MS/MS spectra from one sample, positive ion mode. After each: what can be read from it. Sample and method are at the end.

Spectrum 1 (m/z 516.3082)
1. (498.3056; 71)
2. (205.0418; 52)
3. (184.0735; 1000) "C5H15NO4P+"
4. (182.1544; 42) "C11H20NO+"
5. (181.0420; 51)
6. (177.0463; 72)
7. (159.0804; 51) "C11H11O+"
8. (145.1013; 38)
9. (145.0652; 58) "C10H9O+"
10. (143.0860; 36)
11. (143.0706; 60) "C7H11O3+"
12. (135.0808; 40)
13. (135.0441; 82) "C8H7O2+"
14. (133.1014; 56)
15. (131.0859; 38)
16. (129.0549; 54) "C6H9O3+"
17. (125.0004; 93) "C2H6O4P+"
18. (121.1014; 52)
19. (121.0648; 50) "C8H9O+"
20. (111.0444; 126) "C6H7O2+"
21. (109.1017; 48) "C8H13+"
22. (109.0653; 39)
23. (107.0860; 58) "C8H11+"
24. (107.0495; 101) "C7H7O+"
25. (105.0703; 56) "C8H9+"
26. (104.1075; 839) "C5H14NO+"
27. (99.0445; 179) "C5H7O2+"
28. (97.0654; 43) "C6H9O+"
29. (95.0861; 43) "C7H11+"
30. (95.0497; 90) "C6H7O+"
31. (93.0703; 62) "C7H9+"
32. (91.0547; 70) "C7H7+"
33. (86.0970; 218) "C5H12N+"
34. (83.0498; 223) "C5H7O+"
35. (81.0705; 71) "C6H9+"
36. (79.0549; 135) "C6H7+"
[M+H]+ of LPC 18:4, C26H46NO7P (rule-based lipid annotation). Double-bond position and branching are not determined. It comes off at 9.5 min.

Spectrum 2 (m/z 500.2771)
1. (433.2004; 234)
2. (403.1893; 148) "C19H32O7P+"
3. (401.1725; 150)
4. (359.2584; 1000) "C23H35O3+"
5. (241.0859; 181) "C15H13O3+"
6. (198.0754; 142)
7. (173.1324; 153) "C13H17+"
8. (171.1174; 152) "C13H15+"
9. (161.0963; 144) "C11H13O+"
10. (159.1170; 312) "C12H15+"
11. (157.1016; 200) "C12H13+"
12. (149.0957; 201) "C10H13O+"
13. (147.1169; 146) "C11H15+"
14. (145.1013; 278)
15. (143.0858; 208) "C11H11+"
16. (135.1169; 153) "C10H15+"
17. (135.0810; 213) "C9H11O+"
18. (133.1013; 347)
19. (131.0858; 350) "C10H11+"
20. (129.0551; 231) "C6H9O3+"
21. (123.0808; 152) "C8H11O+"
22. (121.1013; 253)
23. (119.0859; 377) "C9H11+"
24. (117.0701; 247) "C9H9+"
25. (109.1015; 263) "C8H13+"
26. (109.0652; 161) "C7H9O+"
27. (107.0858; 348) "C8H11+"
28. (105.0704; 340) "C8H9+"
29. (97.0650; 162) "C6H9O+"
30. (95.0861; 409) "C7H11+"
31. (95.0497; 191) "C6H7O+"
32. (93.0704; 470) "C7H9+"
33. (91.0548; 415) "C7H7+"
34. (83.0497; 162) "C5H7O+"
35. (81.0707; 393) "C6H9+"
36. (79.0549; 369) "C6H7+"
Lipid: LPE 20:5 (C25H42NO7P, [M+H]+). Double-bond position and branching are not determined. It comes off at 9.7 min.

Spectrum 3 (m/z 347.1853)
1. (347.1853; 1000) "C20H27O5+ (precursor)"
2. (329.1751; 544) "C20H25O4+"
3. (315.1960; 323)
4. (315.1594; 770) "C19H23O4+"
5. (297.1491; 384) "C19H21O3+"
6. (287.1648; 592) "C18H23O3+"
7. (283.1701; 311) "C19H23O2+"
8. (269.1543; 589) "C18H21O2+"
9. (255.1384; 430) "C17H19O2+"
10. (241.1587; 318) "C17H21O+"
11. (227.1431; 415) "C16H19O+"
12. (223.1489; 318) "C17H19+"
13. (213.1275; 401) "C15H17O+"
14. (209.1335; 335) "C16H17+"
15. (197.1331; 322) "C15H17+"
16. (191.1067; 424) "C12H15O2+"
17. (185.1325; 330) "C14H17+"
18. (171.1169; 483) "C13H15+"
19. (159.1169; 494) "C12H15+"
20. (157.1009; 425) "C12H13+"
21. (147.1174; 336) "C11H15+"
22. (145.1011; 479)
23. (135.0809; 379) "C9H11O+"
24. (133.1015; 471)
25. (131.0858; 383) "C10H11+"
26. (123.0807; 328) "C8H11O+"
27. (121.1015; 399)
28. (119.0859; 522) "C9H11+"
29. (109.1016; 487) "C8H13+"
30. (109.0653; 447) "C7H9O+"
31. (107.0859; 593) "C8H11+"
32. (105.0703; 439) "C8H9+"
33. (95.0861; 541) "C7H11+"
34. (93.0705; 557) "C7H9+"
35. (91.0549; 345) "C7H7+"
36. (81.0706; 435) "C6H9+"
Ion formula C20H27O5+; adduct and structure open. Estimated probability 1.00. It comes off at 9.5 min.

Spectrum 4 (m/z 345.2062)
1. (345.2066; 1000) "C21H29O4+ (precursor)"
2. (327.1961; 211) "C21H27O3+"
3. (313.1802; 314) "C20H25O3+"
4. (313.1436; 150)
5. (295.1695; 176) "C20H23O2+"
6. (285.1848; 141)
7. (285.1488; 167) "C18H21O3+"
8. (277.2164; 238)
9. (271.1695; 156) "C18H23O2+"
10. (267.1756; 144) "C19H23O+"
11. (253.1594; 127) "C18H21O+"
12. (213.1273; 181) "C15H17O+"
13. (211.1119; 161) "C15H15O+"
14. (188.0705; 145)
15. (187.1119; 134) "C13H15O+"
16. (183.1168; 138) "C14H15+"
17. (171.1168; 142) "C13H15+"
18. (161.0960; 126) "C11H13O+"
19. (159.1168; 146) "C12H15+"
20. (149.0962; 171) "C10H13O+"
21. (147.1171; 136) "C11H15+"
22. (145.1014; 153)
23. (139.1116; 142) "C9H15O+"
24. (135.0807; 270) "C9H11O+"
25. (133.1013; 167)
26. (121.1015; 283)
27. (119.0858; 215) "C9H11+"
28. (109.1017; 151) "C8H13+"
29. (109.0652; 205) "C7H9O+"
30. (107.0859; 198) "C8H11+"
31. (105.0704; 150) "C8H9+"
32. (95.0861; 248) "C7H11+"
33. (93.0704; 209) "C7H9+"
34. (85.1017; 134) "C6H13+"
35. (81.0705; 252) "C6H9+"
36. (79.0550; 150) "C6H7+"
Ion formula C21H29O4+; adduct and structure open. Estimated probability 0.99. It comes off at 9.6 min.

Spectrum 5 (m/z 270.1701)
1. (253.1441; 35)
2. (127.0756; 967) "C7H11O2+"
3. (109.0652; 140) "C7H9O+"
4. (99.0810; 53) "C6H11O+"
5. (85.0655; 1000) "C5H9O+"
6. (81.0705; 136) "C6H9+"
Tentative composition C14H24NO4+. This ion alone may not settle the call. Estimated probability 0.58. It comes off at 9.5 min.

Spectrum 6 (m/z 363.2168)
1. (363.2172; 511) "C21H31O5+ (precursor)"
2. (345.2062; 659)
3. (331.1911; 1000) "C20H27O4+"
4. (331.1539; 218)
5. (313.1805; 333) "C20H25O3+"
6. (310.2464; 211)
7. (303.1959; 199) "C19H27O3+"
8. (285.1856; 557) "C19H25O2+"
9. (285.1498; 168) "C18H21O3+"
10. (278.2193; 269)
11. (271.1696; 279) "C18H23O2+"
12. (271.1336; 173)
13. (257.1543; 175) "C17H21O2+"
14. (225.1638; 169) "C17H21+"
15. (197.1322; 194)
16. (187.1120; 169) "C13H15O+"
17. (175.1121; 173) "C12H15O+"
18. (171.1170; 245) "C13H15+"
19. (161.0959; 212) "C11H13O+"
20. (159.1169; 256) "C12H15+"
21. (157.1013; 203) "C12H13+"
22. (149.0963; 260) "C10H13O+"
23. (145.1013; 245)
24. (135.0808; 175) "C9H11O+"
25. (133.1015; 233)
26. (131.0855; 184) "C10H11+"
27. (129.0550; 222) "C6H9O3+"
28. (123.0807; 175) "C8H11O+"
29. (121.1016; 275)
30. (119.0858; 254) "C9H11+"
31. (109.1015; 177) "C8H13+"
32. (107.0859; 228) "C8H11+"
33. (105.0703; 209) "C8H9+"
34. (95.0861; 287) "C7H11+"
35. (93.0705; 216) "C7H9+"
36. (81.0706; 236) "C6H9+"
Ion formula C21H31O5+; adduct and structure open. Estimated probability 1.00. It comes off at 9.6 min.

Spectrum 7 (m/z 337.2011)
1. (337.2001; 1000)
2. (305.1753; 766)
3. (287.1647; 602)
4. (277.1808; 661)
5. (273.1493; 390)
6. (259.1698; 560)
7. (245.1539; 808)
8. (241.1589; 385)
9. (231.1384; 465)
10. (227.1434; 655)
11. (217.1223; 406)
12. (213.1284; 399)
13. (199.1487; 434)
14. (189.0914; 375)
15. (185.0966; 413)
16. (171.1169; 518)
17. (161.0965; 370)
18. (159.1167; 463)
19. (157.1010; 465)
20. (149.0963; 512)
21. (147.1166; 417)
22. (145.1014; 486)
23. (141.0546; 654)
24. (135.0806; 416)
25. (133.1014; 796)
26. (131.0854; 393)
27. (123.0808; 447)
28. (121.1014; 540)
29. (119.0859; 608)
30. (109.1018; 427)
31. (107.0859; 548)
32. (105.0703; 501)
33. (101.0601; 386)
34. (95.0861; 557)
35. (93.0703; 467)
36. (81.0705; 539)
No annotation. It comes off at 9.7 min.

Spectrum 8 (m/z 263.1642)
1. (263.1652; 448) "C16H23O3+ (precursor)"
2. (245.1899; 159)
3. (245.1538; 249) "C16H21O2+"
4. (231.1380; 1000) "C15H19O2+"
5. (231.1026; 294)
6. (203.1432; 720) "C14H19O+"
7. (203.1067; 323) "C13H15O2+"
8. (189.1276; 407) "C13H17O+"
9. (189.0912; 191) "C12H13O2+"
10. (185.1325; 296) "C14H17+"
11. (175.1483; 190) "C13H19+"
12. (175.1119; 244) "C12H15O+"
13. (175.0755; 131) "C11H11O2+"
14. (175.0579; 299)
15. (171.1168; 220) "C13H15+"
16. (161.1326; 251) "C12H17+"
17. (161.0962; 252) "C11H13O+"
18. (159.1172; 144) "C12H15+"
19. (157.1014; 220) "C12H13+"
20. (147.1169; 203) "C11H15+"
21. (147.0807; 264) "C10H11O+"
22. (145.1014; 179)
23. (143.0856; 172) "C11H11+"
24. (135.1168; 156) "C10H15+"
25. (135.0805; 128) "C9H11O+"
26. (133.1014; 267)
27. (131.0857; 129) "C10H11+"
28. (121.1016; 204)
29. (119.0859; 278) "C9H11+"
30. (109.1016; 159) "C8H13+"
31. (109.0651; 130) "C7H9O+"
32. (107.0859; 221) "C8H11+"
33. (105.0704; 179) "C8H9+"
34. (95.0861; 192) "C7H11+"
35. (93.0705; 199) "C7H9+"
36. (81.0705; 174) "C6H9+"
Ion formula C16H23O3+; adduct and structure open. Estimated probability 1.00. It comes off at 9.6 min.

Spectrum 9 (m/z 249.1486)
1. (249.1485; 1000) "C15H21O3+ (precursor)"
2. (231.1711; 68)
3. (231.1380; 939) "C15H19O2+"
4. (217.1228; 134) "C14H17O2+"
5. (213.1279; 67) "C15H17O+"
6. (203.1430; 96) "C14H19O+"
7. (193.0862; 93) "C11H13O3+"
8. (189.1275; 225) "C13H17O+"
9. (189.0915; 73) "C12H13O2+"
10. (179.0705; 340) "C10H11O3+"
11. (175.1483; 68) "C13H19+"
12. (175.1118; 180) "C12H15O+"
13. (175.0759; 92) "C11H11O2+"
14. (171.1169; 87) "C13H15+"
15. (161.1327; 113) "C12H17+"
16. (161.0960; 97) "C11H13O+"
17. (157.1015; 81) "C12H13+"
18. (151.0755; 77) "C9H11O2+"
19. (149.0962; 96) "C10H13O+"
20. (149.0596; 63) "C9H9O2+"
21. (147.1169; 90) "C11H15+"
22. (147.0806; 81) "C10H11O+"
23. (145.1009; 64)
24. (143.0858; 60) "C11H11+"
25. (137.1326; 59) "C10H17+"
26. (135.0803; 77) "C9H11O+"
27. (133.1014; 101)
28. (123.0808; 72) "C8H11O+"
29. (121.1015; 226)
30. (119.0859; 124) "C9H11+"
31. (113.0237; 72) "C5H5O3+"
32. (107.0861; 77) "C8H11+"
33. (105.0705; 80) "C8H9+"
34. (95.0860; 87) "C7H11+"
35. (85.0654; 220) "C5H9O+"
36. (81.0704; 71) "C6H9+"
Ion formula C15H21O3+; adduct and structure open. Estimated probability 1.00. It comes off at 9.7 min.

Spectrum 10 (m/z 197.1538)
1. (197.1540; 765) "C12H21O2+ (precursor)"
2. (182.1095; 47)
3. (179.1431; 44) "C12H19O+"
4. (179.1069; 74)
5. (169.1017; 47)
6. (168.1623; 43)
7. (165.0910; 55)
8. (165.0697; 122)
9. (155.1431; 299) "C10H19O+"
10. (153.1385; 99)
11. (151.1482; 131) "C11H19+"
12. (141.0911; 1000) "C8H13O2+"
13. (137.1327; 375) "C10H17+"
14. (137.0964; 131) "C9H13O+"
15. (137.0595; 77)
16. (135.1170; 48) "C10H15+"
17. (133.1012; 39)
18. (127.0759; 55) "C7H11O2+"
19. (123.1169; 44) "C9H15+"
20. (123.0807; 651) "C8H11O+"
21. (121.1014; 72)
22. (119.0858; 82) "C9H11+"
23. (109.1016; 177) "C8H13+"
24. (109.0653; 68) "C7H9O+"
25. (107.0859; 78) "C8H11+"
26. (105.0704; 40)
27. (99.0811; 110) "C6H11O+"
28. (97.1018; 59) "C7H13+"
29. (97.0654; 35)
30. (95.0861; 819) "C7H11+"
31. (95.0497; 53) "C6H7O+"
32. (93.0704; 60) "C7H9+"
33. (83.0862; 143) "C6H11+"
34. (83.0497; 76) "C5H7O+"
35. (81.0705; 245) "C6H9+"
36. (79.0549; 40)
Ion formula C12H21O2+; adduct and structure open. Estimated probability 1.00. It comes off at 9.6 min.

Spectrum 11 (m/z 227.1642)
1. (227.1640; 545) "C13H23O3+ (precursor)"
2. (209.1536; 1000) "C13H21O2+"
3. (191.1431; 69) "C13H19O+"
4. (181.1586; 139) "C12H21O+"
5. (177.1274; 74) "C12H17O+"
6. (167.1430; 38)
7. (167.1067; 57) "C10H15O2+"
8. (159.1169; 55) "C12H15+"
9. (153.1273; 93) "C10H17O+"
10. (153.0910; 147) "C9H13O2+"
11. (151.1118; 100) "C10H15O+"
12. (149.1325; 151) "C11H17+"
13. (139.1115; 46) "C9H15O+"
14. (139.0754; 775) "C8H11O2+"
15. (137.0962; 66) "C9H13O+"
16. (135.1169; 30)
17. (127.0755; 108) "C7H11O2+"
18. (125.0963; 100) "C8H13O+"
19. (125.0599; 83) "C7H9O2+"
20. (123.0807; 34)
21. (121.1014; 214)
22. (111.0808; 141) "C7H11O+"
23. (107.0859; 115) "C8H11+"
24. (99.0809; 54) "C6H11O+"
25. (97.1017; 39)
26. (97.0653; 56) "C6H9O+"
27. (95.0860; 106) "C7H11+"
28. (93.0704; 142) "C7H9+"
29. (87.0810; 48) "C5H11O+"
30. (83.0861; 170) "C6H11+"
31. (81.0705; 41) "C6H9+"
32. (79.0548; 46) "C6H7+"
Ion C13H23O3+, likely [M+H]+ of C13H22O3; structure open. Estimated probability 0.98. It comes off at 9.7 min.

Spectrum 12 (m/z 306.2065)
1. (306.2093; 165) "C18H28NO3+ (precursor)"
2. (289.1802; 177) "C18H25O3+"
3. (288.1978; 106)
4. (274.1508; 134)
5. (271.1696; 103) "C18H23O2+"
6. (229.1589; 1000) "C16H21O+"
7. (214.1312; 130)
8. (211.1482; 155) "C16H19+"
9. (191.1430; 99) "C13H19O+"
10. (187.1117; 225) "C13H15O+"
11. (186.1360; 135)
12. (185.1324; 101) "C14H17+"
13. (173.0961; 122) "C12H13O+"
14. (172.1204; 193)
15. (171.1168; 161) "C13H15+"
16. (161.0962; 199) "C11H13O+"
17. (159.1166; 107) "C12H15+"
18. (156.1020; 195) "C8H14NO2+"
19. (147.0804; 106) "C10H11O+"
20. (145.1013; 117)
21. (137.0963; 92) "C9H13O+"
22. (133.1013; 161)
23. (131.0857; 121) "C10H11+"
24. (126.0916; 168) "C7H12NO+"
25. (119.0859; 193) "C9H11+"
26. (114.0917; 113) "C6H12NO+"
27. (109.1016; 94) "C8H13+"
28. (107.0859; 121) "C8H11+"
29. (105.0703; 156) "C8H9+"
30. (95.0861; 96) "C7H11+"
31. (95.0497; 148) "C6H7O+"
32. (93.0706; 102) "C7H9+"
33. (91.0548; 89) "C7H7+"
34. (84.0815; 207) "C5H10N+"
35. (81.0706; 99) "C6H9+"
36. (79.0549; 100) "C6H7+"
Ion formula C18H28NO3+; adduct and structure open. Estimated probability 1.00. It comes off at 9.5 min.

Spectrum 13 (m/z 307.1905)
1. (307.1905; 878) "C18H27O4+ (precursor)"
2. (289.1801; 1000) "C18H25O3+"
3. (275.1644; 576) "C17H23O3+"
4. (271.1694; 412) "C18H23O2+"
5. (271.1307; 487)
6. (261.1859; 441) "C17H25O2+"
7. (257.1536; 316) "C17H21O2+"
8. (247.1693; 593) "C16H23O2+"
9. (247.1322; 369)
10. (229.1584; 532)
11. (215.1432; 427) "C15H19O+"
12. (215.1072; 331)
13. (201.1275; 359) "C14H17O+"
14. (189.1273; 610) "C13H17O+"
15. (187.1116; 453) "C13H15O+"
16. (173.1328; 451) "C13H17+"
17. (173.0964; 400) "C12H13O+"
18. (171.1171; 333) "C13H15+"
19. (167.0705; 648) "C9H11O3+"
20. (159.1168; 545) "C12H15+"
21. (147.1169; 364) "C11H15+"
22. (145.1013; 445)
23. (135.0808; 316) "C9H11O+"
24. (133.1013; 487)
25. (131.0858; 480) "C10H11+"
26. (123.0809; 335) "C8H11O+"
27. (121.1016; 616)
28. (121.0653; 325) "C8H9O+"
29. (119.0858; 545) "C9H11+"
30. (109.1016; 384) "C8H13+"
31. (109.0652; 328) "C7H9O+"
32. (107.0859; 553) "C8H11+"
33. (105.0702; 342) "C8H9+"
34. (95.0860; 473) "C7H11+"
35. (93.0704; 457) "C7H9+"
36. (81.0705; 460) "C6H9+"
Ion formula C18H27O4+; adduct and structure open. Estimated probability 0.98. It comes off at 9.6 min.

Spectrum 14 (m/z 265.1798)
1. (265.1806; 573) "C16H25O3+ (precursor)"
2. (247.1693; 172) "C16H23O2+"
3. (233.1536; 368) "C15H21O2+"
4. (233.1178; 213)
5. (215.1431; 194) "C15H19O+"
6. (205.1587; 244) "C14H21O+"
7. (205.1227; 262) "C13H17O2+"
8. (191.1431; 250) "C13H19O+"
9. (191.1068; 1000) "C12H15O2+"
10. (189.1275; 185) "C13H17O+"
11. (187.1482; 287) "C14H19+"
12. (187.1120; 125) "C13H15O+"
13. (177.1275; 738) "C12H17O+"
14. (177.0914; 269) "C11H13O2+"
15. (173.1326; 255) "C13H17+"
16. (173.0964; 144)
17. (163.1118; 140) "C11H15O+"
18. (159.1170; 172) "C12H15+"
19. (159.0807; 120)
20. (149.0962; 400) "C10H13O+"
21. (147.1169; 148) "C11H15+"
22. (145.1013; 260)
23. (137.0962; 209) "C9H13O+"
24. (135.0806; 468) "C9H11O+"
25. (133.1014; 244)
26. (131.0859; 142) "C10H11+"
27. (129.0912; 156) "C7H13O2+"
28. (123.0806; 131) "C8H11O+"
29. (121.1015; 277)
30. (119.0859; 120) "C9H11+"
31. (109.1015; 125) "C8H13+"
32. (109.0652; 115) "C7H9O+"
33. (107.0860; 281) "C8H11+"
34. (95.0862; 211) "C7H11+"
35. (93.0704; 136) "C7H9+"
36. (81.0705; 125) "C6H9+"
Ion formula C16H25O3+; adduct and structure open. Estimated probability 1.00. It comes off at 9.6 min.

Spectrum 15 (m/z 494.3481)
1. (494.3495; 1000) "C28H48NO6+ (precursor)"
2. (477.2483; 66)
3. (476.3382; 611) "C28H46NO5+"
4. (459.2369; 89)
5. (445.2274; 95)
6. (427.2133; 60)
7. (236.1496; 62) "C10H22NO5+"
8. (171.1174; 79) "C13H15+"
9. (161.0968; 73) "C11H13O+"
10. (159.1167; 84) "C12H15+"
11. (157.1009; 66) "C12H13+"
12. (149.0964; 65) "C10H13O+"
13. (147.1168; 74) "C11H15+"
14. (147.0804; 70) "C10H11O+"
15. (145.1012; 108)
16. (143.0859; 70) "C11H11+"
17. (135.1173; 68) "C10H15+"
18. (135.0803; 87) "C9H11O+"
19. (133.1014; 131)
20. (131.0859; 97) "C10H11+"
21. (123.0808; 58) "C8H11O+"
22. (121.1017; 96)
23. (119.0859; 139) "C9H11+"
24. (117.0701; 59) "C9H9+"
25. (111.0808; 218) "C7H11O+"
26. (109.1015; 89) "C8H13+"
27. (109.0653; 83) "C7H9O+"
28. (107.0861; 123) "C8H11+"
29. (105.0703; 110) "C8H9+"
30. (95.0860; 122) "C7H11+"
31. (95.0496; 84) "C6H7O+"
32. (93.0705; 150) "C7H9+"
33. (91.0548; 121) "C7H7+"
34. (83.0498; 58) "C5H7O+"
35. (81.0706; 120) "C6H9+"
36. (79.0548; 83) "C6H7+"
Ion formula C28H48NO6+; adduct and structure open. Estimated probability 0.91. It comes off at 9.7 min.

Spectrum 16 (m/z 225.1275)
1. (225.1282; 1000) "C16H17O+ (precursor)"
2. (210.1040; 145) "C15H14O+•"
3. (207.1171; 607) "C16H15+"
4. (197.1326; 110) "C15H17+"
5. (195.1169; 148) "C15H15+"
6. (193.1221; 32)
7. (192.0934; 469) "C15H12+•"
8. (183.1170; 24)
9. (182.1091; 28)
10. (169.1011; 99) "C13H13+"
11. (165.1275; 24)
12. (165.0694; 19)
13. (155.0852; 23)
14. (151.1116; 28)
15. (147.1171; 31)
16. (133.1015; 27)
17. (123.0811; 20)
18. (119.0857; 26) "C9H11+"
19. (105.0702; 27) "C8H9+"
20. (95.0862; 32) "C7H11+"
21. (81.0704; 25) "C6H9+"
Ion formula C16H17O+; adduct and structure open. Estimated probability 0.99. It comes off at 9.7 min.

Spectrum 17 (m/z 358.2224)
1. (341.1755; 155)
2. (326.1788; 155)
3. (309.1698; 1000) "C17H25O5+"
4. (295.1916; 158) "C17H27O4+"
5. (291.1951; 177)
6. (291.1596; 280) "C17H23O4+"
7. (277.1437; 258) "C16H21O4+"
8. (263.1646; 238) "C16H23O3+"
9. (249.1481; 209)
10. (237.1853; 239) "C15H25O2+"
11. (231.1387; 300) "C15H19O2+"
12. (207.1373; 169)
13. (207.1018; 532)
14. (179.1069; 289) "C11H15O2+"
15. (171.1174; 167) "C13H15+"
16. (163.1121; 156) "C11H15O+"
17. (153.0912; 321) "C9H13O2+"
18. (149.0963; 630) "C10H13O+"
19. (147.1170; 157) "C11H15+"
20. (145.1013; 199)
21. (135.0807; 169) "C9H11O+"
22. (133.1012; 201)
23. (127.0756; 162) "C7H11O2+"
24. (125.0962; 158) "C8H13O+"
25. (121.1014; 196)
26. (121.0653; 319) "C8H9O+"
27. (119.0856; 299) "C9H11+"
28. (115.0394; 692) "C5H7O3+"
29. (109.1013; 180) "C8H13+"
30. (109.0652; 218) "C7H9O+"
31. (107.0859; 315) "C8H11+"
32. (99.0447; 253) "C5H7O2+"
33. (95.0861; 262) "C7H11+"
34. (93.0705; 244) "C7H9+"
35. (87.0446; 174) "C4H7O2+"
36. (81.0705; 167) "C6H9+"
Ion C18H32NO6+, likely [M+NH4]+ of C18H28O6; structure open. Estimated probability 0.92. It comes off at 9.7 min.

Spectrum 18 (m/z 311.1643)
1. (311.1644; 598) "C20H23O3+ (precursor)"
2. (279.1371; 265)
3. (261.1493; 67) "C16H21O3+"
4. (251.1652; 68)
5. (251.1429; 80)
6. (243.1388; 43) "C16H19O2+"
7. (237.1279; 1000) "C17H17O+"
8. (229.1227; 77) "C15H17O2+"
9. (219.1387; 88) "C14H19O2+"
10. (209.1347; 73)
11. (209.1147; 65)
12. (205.1226; 54) "C13H17O2+"
13. (201.1270; 68)
14. (195.1178; 45) "C15H15+"
15. (187.1117; 41) "C13H15O+"
16. (183.1167; 53) "C14H15+"
17. (183.0807; 77) "C13H11O+"
18. (173.1327; 66) "C13H17+"
19. (159.1167; 56) "C12H15+"
20. (157.1014; 41) "C12H13+"
21. (149.0960; 48) "C10H13O+"
22. (147.1171; 46) "C11H15+"
23. (145.1016; 58)
24. (135.0806; 45) "C9H11O+"
25. (133.1014; 64)
26. (131.0858; 41) "C10H11+"
27. (123.0809; 40) "C8H11O+"
28. (121.1016; 91)
29. (119.0856; 55) "C9H11+"
30. (109.1014; 63) "C8H13+"
31. (109.0651; 59) "C7H9O+"
32. (107.0860; 65) "C8H11+"
33. (105.0704; 61) "C8H9+"
34. (95.0861; 73) "C7H11+"
35. (93.0705; 62) "C7H9+"
36. (81.0705; 73) "C6H9+"
Ion formula C20H23O3+; adduct and structure open. Estimated probability 1.00. It comes off at 9.7 min.

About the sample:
Source given for the study: environmental samples
Mass spectrometer: Q Exactive
Study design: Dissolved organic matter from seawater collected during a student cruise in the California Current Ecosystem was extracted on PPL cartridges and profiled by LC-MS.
Material: seawater dissolved organic matter
Extract: solid-phase extraction, PPL cartridge
Setting: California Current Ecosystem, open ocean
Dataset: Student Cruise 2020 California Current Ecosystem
